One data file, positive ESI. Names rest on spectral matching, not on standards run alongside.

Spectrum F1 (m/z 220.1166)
86.0929 (I=1)
87.0807 (I=2) C5H11O+
90.0540 (I=29) C3H8NO2+
91.0520 (I=1)
95.0475 (I=2)
98.0228 (I=3) C4H4NO2+
103.0746 (I=2) C5H11O2+ from *C(O)C(C)(C)CO
116.0336 (I=5) C4H6NO3+ from *C(=O)NCCC(=O)O
124.0744 (I=6) C7H10NO+ loss of C2H8O4
132.1038 (I=2)
142.0856 (I=2) C7H12NO2+ loss of C2H6O3
160.0957 (I=2) C7H14NO3+ from *CNC(=O)C(O)C(C)(C)CO
174.1094 (I=2)
177.0685 (I=1)
184.0971 (I=13)
202.1055 (I=27) C9H16NO4+ loss of H2O
203.1137 (I=2)
220.1165 (I=100) C9H18NO5+ (precursor)
Annotation: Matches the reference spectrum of pantothenic acid. Formula C9H17NO5, ion [M+H]+, structure CC(C)(CO)C(O)C(=O)NCCC(=O)O. (Organic oxygen compounds > Organooxygen compounds). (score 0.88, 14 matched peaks). It comes off at 0.8 min.

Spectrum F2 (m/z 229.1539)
80.0505 (I=14)
83.0582 (I=6)
84.0632 (I=9)
84.0804 (I=5) C5H10N+
86.0953 (I=45) C5H12N+
97.0692 (I=9)
98.0283 (I=8)
116.0695 (I=100) C5H10NO2+
120.0816 (I=6)
122.0929 (I=7)
123.0987 (I=7)
132.0873 (I=9)
139.1204 (I=16)
164.0685 (I=6)
186.0629 (I=8)
201.0455 (I=6)
212.1020 (I=7)
229.1532 (I=68) C11H21N2O3+ (precursor)
Annotation: C11H21N2O3+; most likely C11H20N2O3 as [M+H]+. No structure assigned. Likely class: Carboxylic acids and derivatives. It comes off at 1.5 min.

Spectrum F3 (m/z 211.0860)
105.0692 (I=1)
126.9876 (I=1)
128.9854 (I=1)
165.0809 (I=1)
167.0609 (I=1)
168.0383 (I=1)
168.0672 (I=13) C11H8N2+•
175.9774 (I=1)
182.0834 (I=1)
183.0908 (I=7) C12H11N2+ loss of CO
185.0678 (I=1)
196.0622 (I=8) C12H8N2O+•
197.0684 (I=2)
211.0855 (I=100) C13H11N2O+ (precursor)
Annotation: [M+H]+ of Pyocyanin (C13H10N2O); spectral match. Cn1c2cccc(=O)c-2nc2ccccc21. (Diazanaphthalenes). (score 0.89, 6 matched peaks). It comes off at 1.7 min.

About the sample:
Sample origin: Homo sapiens
Mass spectrometer: maXis
Study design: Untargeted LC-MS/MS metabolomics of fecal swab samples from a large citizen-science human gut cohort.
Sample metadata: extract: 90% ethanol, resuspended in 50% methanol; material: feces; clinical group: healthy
Data set: AmericanGut3K dataset
